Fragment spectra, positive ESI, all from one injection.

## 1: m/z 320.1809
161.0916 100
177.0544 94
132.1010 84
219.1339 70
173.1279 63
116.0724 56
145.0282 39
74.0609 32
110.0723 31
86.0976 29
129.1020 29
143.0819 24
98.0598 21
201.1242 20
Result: Likely formula C13H25N3O6 ([M+H]+, ion C13H26N3O6+). (p = 0.97). Retention 2.4 min.
Peak formulas, by exact mass: 74.0609 C3H8NO+; 86.0976 C5H12N+; 98.0598 C5H8NO+; 132.1010 C6H14NO2+; 143.0819 C6H11N2O2+; 145.0282 C9H5O2+; 161.0916 C6H13N2O3+; 173.1279 C8H17N2O2+; 177.0544 C10H9O3+; 201.1242 C9H17N2O3+; 219.1339 C9H19N2O4+

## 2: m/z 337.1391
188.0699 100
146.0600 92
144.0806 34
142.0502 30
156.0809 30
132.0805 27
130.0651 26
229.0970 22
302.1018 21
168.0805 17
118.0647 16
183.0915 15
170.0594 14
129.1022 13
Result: Level 3: related to the [M+H]+ ion of 1-beta-D-Glucopyranosyl-L-tryptophan, NC(Cc1cn(C2OC(CO)C(O)C(O)C2O)c2ccccc12)C(=O)O, with -CH2O (-30.0106 Da). Formula C16H20N2O6, [M+H]+. The scaffold is a hypothesis. Retention 2.4 min.
Peak formulas, by exact mass: 118.0647 C8H8N+; 130.0651 C9H8N+; 132.0805 C9H10N+; 142.0502 C6H8NO3+; 144.0806 C10H10N+; 146.0600 C9H8NO+; 156.0809 C11H10N+; 168.0805 C12H10N+; 170.0594 C11H8NO+; 183.0915 C12H11N2+; 188.0699 C11H10NO2+; 229.0970 C13H13N2O2+; 302.1018 C16H16NO5+ loss of H2O + NH3

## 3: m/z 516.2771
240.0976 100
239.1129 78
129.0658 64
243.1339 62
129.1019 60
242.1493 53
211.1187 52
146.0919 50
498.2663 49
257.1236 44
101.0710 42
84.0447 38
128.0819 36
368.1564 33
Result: Likely formula C21H37N7O8 ([M+H]+, ion C21H38N7O8+). (p = 0.97). Retention 2.5 min.
Peak formulas, by exact mass: 84.0447 C4H6NO+; 101.0710 C4H9N2O+; 128.0819 C5H10N3O+; 129.0658 C5H9N2O2+; 146.0919 C5H12N3O2+; 242.1493 C11H20N3O3+; 368.1564 C15H22N5O6+; 498.2663 C21H36N7O7+ loss of H2O
Ranked candidates for C21H37N7O8 [M+H]+: CC(C)CC(NC(=O)C(CCC(N)=O)NC(=O)C(CCC(N)=O)NC(=O)C(N)CCC(N)=O)C(=O)O (in silico), p=7%; CCC(C)C(NC(=O)C(CCC(N)=O)NC(=O)C(CCC(N)=O)NC(=O)C(N)CCC(N)=O)C(=O)O (in silico), p=5%; something else, p=88%

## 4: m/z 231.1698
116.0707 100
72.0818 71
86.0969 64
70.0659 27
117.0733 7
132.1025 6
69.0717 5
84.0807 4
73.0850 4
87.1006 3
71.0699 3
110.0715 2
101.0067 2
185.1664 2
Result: Likely formula C11H22N2O3 ([M+H]+, ion C11H23N2O3+). Class: Carboxylic acids and derivatives. (p = 0.98). Retention 2.5 min.
Peak formulas, by exact mass: 70.0659 C4H8N+; 72.0818 C4H10N+; 84.0807 C5H10N+; 86.0969 C5H12N+; 116.0707 C5H10NO2+; 132.1025 C6H14NO2+ loss of C5H9NO

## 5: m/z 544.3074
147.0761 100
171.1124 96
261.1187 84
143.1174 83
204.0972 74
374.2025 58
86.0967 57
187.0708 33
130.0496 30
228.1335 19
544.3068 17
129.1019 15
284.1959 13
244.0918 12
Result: Likely formula C23H41N7O8 ([M+H]+, ion C23H42N7O8+). (p = 1.00). Retention 2.6 min.
Peak formulas, by exact mass: 86.0967 C5H12N+; 130.0496 C5H8NO3+; 143.1174 C7H15N2O+; 147.0761 C5H11N2O3+; 171.1124 C8H15N2O2+; 187.0708 C7H11N2O4+; 204.0972 C7H14N3O4+; 228.1335 C10H18N3O3+; 244.0918 C9H14N3O5+; 261.1187 C9H17N4O5+; 284.1959 C14H26N3O3+; 374.2025 C15H28N5O6+; 544.3068 C23H42N7O8+ precursor

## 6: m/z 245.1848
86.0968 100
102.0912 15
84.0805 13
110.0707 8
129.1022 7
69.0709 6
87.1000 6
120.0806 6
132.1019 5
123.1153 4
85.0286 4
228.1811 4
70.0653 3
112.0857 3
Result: Level 3: C12H24N2O3 | [M+H]+ | Leucylleucine or isomer | CC(C)CC(N)C(=O)NC(CC(C)C)C(=O)O Alternative with the same formula: H-Leu-Ile-OH (CCC(C)C(NC(=O)C(N)CC(C)C)C(=O)O). Retention 2.7 min.
Peak formulas, by exact mass: 70.0653 C4H8N+; 84.0805 C5H10N+; 86.0968 C5H12N+; 120.0806 C8H10N+; 132.1019 C6H14NO2+

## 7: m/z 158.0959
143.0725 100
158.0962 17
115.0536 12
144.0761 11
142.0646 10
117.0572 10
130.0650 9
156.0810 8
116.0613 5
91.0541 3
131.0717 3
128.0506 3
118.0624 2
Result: The ion is C11H12N+. May be an in-source fragment. (p = 1.00). Retention 2.7 min.
Peak formulas, by exact mass: 115.0536 C9H7+ loss of C2H5N; 117.0572 C8H7N+•; 130.0650 C9H8N+ loss of C2H4; 142.0646 C10H8N+ loss of CH4; 143.0725 C10H9N+•; 158.0962 C11H12N+ precursor

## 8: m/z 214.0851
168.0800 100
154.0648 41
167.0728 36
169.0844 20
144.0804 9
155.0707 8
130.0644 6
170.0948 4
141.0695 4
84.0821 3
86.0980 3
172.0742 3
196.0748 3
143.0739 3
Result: Likely formula C13H11NO2 ([M+H]+, ion C13H12NO2+). (p = 0.95). Retention 2.7 min.
Peak formulas, by exact mass: 130.0644 C9H8N+ loss of C4H4O2; 144.0804 C10H10N+ loss of C3H2O2; 154.0648 C11H8N+ loss of C2H4O2; 167.0728 C12H9N+•; 168.0800 C12H10N+ loss of CH2O2
Ranked candidates for C13H11NO2 [M+H]+: 5-(1H-indol-3-yl)penta-2,4-dienoic acid, O=C(O)C=CC=Cc1c[nH]c2ccccc12, p=7%; 2-(3H-pyrrolo[1,2-a]indol-3-yl)acetic acid, O=C(O)CC1C=Cn2c1cc1ccccc12, p=5%; something else, p=88%

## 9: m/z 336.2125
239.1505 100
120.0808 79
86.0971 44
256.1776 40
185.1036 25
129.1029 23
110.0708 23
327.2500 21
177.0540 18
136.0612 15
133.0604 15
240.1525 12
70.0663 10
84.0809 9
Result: The ion is C14H30N3O6+. This ion alone may not settle the call. (p = 0.93). Retention 2.9 min.
Peak formulas, by exact mass: 70.0663 C4H8N+; 84.0809 C5H10N+; 86.0971 C5H12N+; 110.0708 C5H8N3+; 120.0808 C8H10N+; 133.0604 C4H9N2O3+; 136.0612 C4H10NO4+; 177.0540 C10H9O3+; 239.1505 C10H23O6+ loss of C4H7N3

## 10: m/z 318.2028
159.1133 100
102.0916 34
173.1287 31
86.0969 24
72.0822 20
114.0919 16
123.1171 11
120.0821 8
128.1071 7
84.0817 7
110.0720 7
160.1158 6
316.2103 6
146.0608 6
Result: Likely formula C14H27N3O5 ([M+H]+, ion C14H28N3O5+). (p = 0.96). Retention 2.9 min.
Peak formulas, by exact mass: 84.0817 C5H10N+; 86.0969 C5H12N+; 102.0916 C5H12NO+; 110.0720 C5H8N3+; 114.0919 C6H12NO+; 123.1171 C9H15+; 128.1071 C7H14NO+; 146.0608 C9H8NO+; 159.1133 C7H15N2O2+; 173.1287 C8H17N2O2+
Ranked candidates for C14H27N3O5 [M+H]+: Ser-Val-Leu, CC(C)CC(NC(=O)C(NC(=O)C(N)CO)C(C)C)C(=O)O, p=14%; Ser-Val-Ile, CCC(C)C(NC(=O)C(NC(=O)C(N)CO)C(C)C)C(=O)O, p=7%; something else, p=79%

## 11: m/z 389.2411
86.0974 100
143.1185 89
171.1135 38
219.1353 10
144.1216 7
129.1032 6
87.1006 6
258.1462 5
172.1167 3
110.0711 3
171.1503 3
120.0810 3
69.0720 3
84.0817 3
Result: Likely formula C17H32N4O6 ([M+H]+, ion C17H33N4O6+). (p = 0.96). Retention 2.9 min.
Peak formulas, by exact mass: 86.0974 C5H12N+; 143.1185 C7H15N2O+; 171.1135 C8H15N2O2+; 219.1353 C9H19N2O4+

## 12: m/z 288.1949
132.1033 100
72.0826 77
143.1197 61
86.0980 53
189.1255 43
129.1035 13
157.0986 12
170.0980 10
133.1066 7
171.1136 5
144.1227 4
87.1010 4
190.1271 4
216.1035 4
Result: Unknown. Retention 3.0 min.

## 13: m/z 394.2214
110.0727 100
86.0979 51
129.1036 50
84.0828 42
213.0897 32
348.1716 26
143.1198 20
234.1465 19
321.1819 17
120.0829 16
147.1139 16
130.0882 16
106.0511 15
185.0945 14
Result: Unknown. Retention 3.0 min.

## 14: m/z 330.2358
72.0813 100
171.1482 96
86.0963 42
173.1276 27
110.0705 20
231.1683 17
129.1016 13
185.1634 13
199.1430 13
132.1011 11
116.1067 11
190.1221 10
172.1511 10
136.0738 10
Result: Likely formula C16H31N3O4 ([M+H]+, ion C16H32N3O4+). (p = 0.97). Retention 3.2 min.
Peak formulas, by exact mass: 72.0813 C4H10N+; 86.0963 C5H12N+; 110.0705 C5H8N3+; 116.1067 C6H14NO+; 132.1011 C6H14NO2+; 171.1482 C9H19N2O+; 173.1276 C8H17N2O2+; 185.1634 C10H21N2O+; 199.1430 C10H19N2O2+
Ranked candidates for C16H31N3O4 [M+H]+: Val-Val-Ile, CCC(C)C(NC(=O)C(NC(=O)C(N)C(C)C)C(C)C)C(=O)O, p=30%; Val-Val-Leu, CC(C)CC(NC(=O)C(NC(=O)C(N)C(C)C)C(C)C)C(=O)O, p=9%; something else, p=61%

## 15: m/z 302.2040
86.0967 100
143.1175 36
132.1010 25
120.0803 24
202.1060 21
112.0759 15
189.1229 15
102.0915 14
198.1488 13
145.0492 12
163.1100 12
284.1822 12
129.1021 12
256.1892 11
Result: Likely formula C14H27N3O4 ([M+H]+, ion C14H28N3O4+). (p = 0.92). Retention 3.3 min.
Peak formulas, by exact mass: 86.0967 C5H12N+; 102.0915 C5H12NO+; 112.0759 C6H10NO+; 120.0803 C8H10N+; 132.1010 C6H14NO2+; 143.1175 C7H15N2O+; 145.0492 C6H9O4+; 163.1100 C9H13N3+•; 189.1229 C8H17N2O3+; 198.1488 C11H20NO2+; 202.1060 C9H16NO4+

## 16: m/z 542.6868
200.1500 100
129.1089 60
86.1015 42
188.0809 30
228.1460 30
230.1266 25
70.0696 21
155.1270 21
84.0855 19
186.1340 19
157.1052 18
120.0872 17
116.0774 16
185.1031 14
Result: Unknown. Retention 3.4 min.

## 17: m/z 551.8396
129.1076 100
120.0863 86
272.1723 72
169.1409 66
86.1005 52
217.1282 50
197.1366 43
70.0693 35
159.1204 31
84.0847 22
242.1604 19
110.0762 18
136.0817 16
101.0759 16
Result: Unassigned. Retention 3.5 min.

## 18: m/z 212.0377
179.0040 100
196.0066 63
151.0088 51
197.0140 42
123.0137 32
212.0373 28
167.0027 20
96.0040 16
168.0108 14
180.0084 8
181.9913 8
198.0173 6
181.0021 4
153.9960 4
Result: Likely formula C9H9NO3S ([M+H]+, ion C9H10NO3S+). (p = 0.98). Retention 3.7 min.
Peak formulas, by exact mass: 96.0040 C5H4S+•; 123.0137 C6H5NS+•; 151.0088 C7H5NOS+•; 167.0027 C7H5NO2S+•; 168.0108 C7H6NO2S+ loss of C2H4O; 179.0040 C8H5NO2S+•; 181.9913 C7H4NO3S+ loss of C2H6; 196.0066 C8H6NO3S+ loss of CH4; 197.0140 C8H7NO3S+•; 212.0373 C9H10NO3S+ precursor

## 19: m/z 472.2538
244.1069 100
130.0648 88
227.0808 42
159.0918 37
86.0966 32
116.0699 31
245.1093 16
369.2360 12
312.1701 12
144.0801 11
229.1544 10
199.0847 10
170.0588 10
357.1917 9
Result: Likely formula C24H33N5O5 ([M+H]+, ion C24H34N5O5+). (p = 0.98). Retention 3.7 min.
Peak formulas, by exact mass: 86.0966 C5H12N+; 116.0699 C5H10NO2+; 130.0648 C9H8N+; 144.0801 C10H10N+; 159.0918 C10H11N2+; 227.0808 C13H11N2O2+; 229.1544 C11H21N2O3+; 244.1069 C13H14N3O2+; 312.1701 C18H22N3O2+; 357.1917 C19H25N4O3+
Ranked candidates for C24H33N5O5 [M+H]+: CCC(C)C(NC(=O)CNC(=O)C(N)Cc1c[nH]c2ccccc12)C(=O)N1CCCC1C(=O)O (in silico), p=7%; CC(C)CC(NC(=O)CNC(=O)C(N)Cc1c[nH]c2ccccc12)C(=O)N1CCCC1C(=O)O (in silico), p=6%; something else, p=87%

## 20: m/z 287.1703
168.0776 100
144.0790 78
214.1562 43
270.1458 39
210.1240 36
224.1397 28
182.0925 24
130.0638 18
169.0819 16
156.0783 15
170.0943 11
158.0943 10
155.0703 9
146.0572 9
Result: C12H23N4O4+ fits the precursor and fragments; [M+H]+ of C12H22N4O4. Structure not assigned. Retention 4.0 min.
Peak formulas, by exact mass: 155.0703 C8H11O3+; 168.0776 C7H10N3O2+; 182.0925 C8H12N3O2+; 210.1240 C10H16N3O2+ loss of C2H7NO2; 224.1397 C11H18N3O2+ loss of CH5NO2; 270.1458 C12H20N3O4+ loss of NH3

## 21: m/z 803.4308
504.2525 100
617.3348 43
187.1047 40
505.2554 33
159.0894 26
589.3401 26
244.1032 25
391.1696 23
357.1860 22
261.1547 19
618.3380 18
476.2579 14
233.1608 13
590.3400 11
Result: No confident match or formula. Retention 4.3 min.

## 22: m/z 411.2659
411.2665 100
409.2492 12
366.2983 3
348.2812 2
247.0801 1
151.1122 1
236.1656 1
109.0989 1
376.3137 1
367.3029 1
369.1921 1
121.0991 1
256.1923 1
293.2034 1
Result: Unassigned. Retention 5.6 min.

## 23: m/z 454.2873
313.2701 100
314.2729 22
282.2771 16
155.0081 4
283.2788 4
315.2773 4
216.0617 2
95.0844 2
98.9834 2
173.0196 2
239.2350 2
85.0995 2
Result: Unassigned. Retention 6.6 min.

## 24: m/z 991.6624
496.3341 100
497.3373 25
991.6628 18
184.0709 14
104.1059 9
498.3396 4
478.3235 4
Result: The ion is C48H101N2O14P2+. (p = 0.98). Retention 6.7 min.
Peak formulas, by exact mass: 104.1059 C5H14NO+; 991.6628 C48H101N2O14P2+ precursor

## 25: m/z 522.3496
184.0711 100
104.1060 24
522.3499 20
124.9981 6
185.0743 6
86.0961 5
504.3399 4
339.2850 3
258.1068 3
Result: Not annotated. Retention 6.8 min.

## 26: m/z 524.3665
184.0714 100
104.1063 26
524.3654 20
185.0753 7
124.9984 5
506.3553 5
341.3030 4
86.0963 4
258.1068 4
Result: LPC 18:0, C26H54NO7P, [M+H]+ (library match). Retention 7.3 min.
Peak formulas, by exact mass: 86.0963 C5H12N+; 104.1063 C5H14NO+; 341.3030 C21H41O3+; 524.3654 C26H55NO7P+ precursor

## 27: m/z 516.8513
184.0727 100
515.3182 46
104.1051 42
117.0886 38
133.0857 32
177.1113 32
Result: No confident match or formula. Retention 7.5 min.

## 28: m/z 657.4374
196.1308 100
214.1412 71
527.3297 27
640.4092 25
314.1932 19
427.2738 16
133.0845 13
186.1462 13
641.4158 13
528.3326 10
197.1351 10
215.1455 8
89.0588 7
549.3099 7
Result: Likely formula C33H57N3O9 ([M+NH4]+, ion C33H61N4O9+). Class: Peptidomimetics. (p = 0.98). Retention 7.6 min.
Peak formulas, by exact mass: 196.1308 C9H16N4O+•; 314.1932 C11H28N3O7+; 427.2738 C17H39N4O8+; 527.3297 C27H47N2O8+; 641.4158 C32H57N4O9+ loss of CH4
Ranked candidates for C33H57N3O9 [M+NH4]+: Enniatin B, CC(C)C1OC(=O)C(C(C)C)N(C)C(=O)C(C(C)C)OC(=O)C(C(C)C)N(C)C(=O)C(C(C)C)OC(=O)C(C(C)C)N(C)C1=O, p=30%; CCCC1OC(=O)C(C(C)C)N(C)C(=O)C(CCC)OC(=O)C(C(C)C)N(C)C(=O)C(CCC)OC(=O)C(C(C)C)N(C)C1=O, p=7%; something else, p=63%

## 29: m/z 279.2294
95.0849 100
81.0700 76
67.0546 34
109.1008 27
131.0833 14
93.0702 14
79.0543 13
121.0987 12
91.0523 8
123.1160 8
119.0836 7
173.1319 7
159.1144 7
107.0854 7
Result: The ion is C18H31O2+. Class: Fatty Acyls. (p = 1.00). Retention 7.7 min.
Peak formulas, by exact mass: 67.0546 C5H7+; 79.0543 C6H7+; 81.0700 C6H9+; 93.0702 C7H9+; 95.0849 C7H11+; 107.0854 C8H11+; 109.1008 C8H13+; 123.1160 C9H15+

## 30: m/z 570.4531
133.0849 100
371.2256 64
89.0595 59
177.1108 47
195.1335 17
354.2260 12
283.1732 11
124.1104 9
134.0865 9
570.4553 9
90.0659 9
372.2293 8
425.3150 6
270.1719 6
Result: Likely formula C29H60O9 ([M+NH4]+, ion C29H64NO9+). (p = 0.93). Retention 7.8 min.
Peak formulas, by exact mass: 89.0595 C4H9O2+; 133.0849 C6H13O3+; 177.1108 C8H17O4+; 270.1719 C14H24NO4+; 283.1732 C12H27O7+; 371.2256 C16H35O9+; 570.4553 C29H64NO9+ precursor
Ranked candidates for C29H60O9 [M+NH4]+: CCCCCCCCCCCC(C)OCCOCCOCCOCCOCCOCCOCCOCCO, p=26%; CCCCCCCCCCCCCOCCOCCOCCOCCOCCOCCOCCOCCO, p=14%; CCCCCCCCCCC(CC)OCCOCCOCCOCCOCCOCCOCCOCCO (in silico), p=4%; CCCCCCC(CCCCCC)OCCOCCOCCOCCOCCOCCOCCOCCO (in silico), p=3%; something else, p=53%

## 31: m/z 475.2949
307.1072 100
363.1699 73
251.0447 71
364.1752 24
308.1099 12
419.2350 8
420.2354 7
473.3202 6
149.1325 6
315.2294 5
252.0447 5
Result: Likely formula C28H43O4P ([M+H]+, ion C28H44O4P+). (p = 0.90). Retention 8.2 min.
Peak formulas, by exact mass: 149.1325 C11H17+; 307.1072 C16H20O4P+; 363.1699 C20H28O4P+; 419.2350 C24H36O4P+ loss of C4H8
Ranked candidates for C28H43O4P [M+H]+: bis(2,4-ditert-butylphenyl) hydrogen phosphate, CC(C)(C)c1ccc(OP(=O)(O)Oc2ccc(C(C)(C)C)cc2C(C)(C)C)c(C(C)(C)C)c1, p=30%; bis(2,6-ditert-butylphenyl) hydrogen phosphate, CC(C)(C)c1cccc(C(C)(C)C)c1OP(=O)(O)Oc1c(C(C)(C)C)cccc1C(C)(C)C, p=7%; CC(C)(C)CC(C)(C)c1ccc(OP(=O)(O)Oc2ccc(C(C)(C)CC(C)(C)C)cc2)cc1, p=4%; bis(3,5-ditert-butylphenyl) hydrogen phosphate, CC(C)(C)c1cc(OP(=O)(O)Oc2cc(C(C)(C)C)cc(C(C)(C)C)c2)cc(C(C)(C)C)c1, p=3%; something else, p=56%

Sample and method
Source given for the study: food metagenome
Acquired on: maXis
Preparation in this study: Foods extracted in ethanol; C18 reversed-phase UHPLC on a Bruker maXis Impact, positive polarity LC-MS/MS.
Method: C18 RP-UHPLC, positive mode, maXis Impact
Dose: 1x dilution
Material: food
Extract: ethanol
Project: FOOD Project - Plate 1
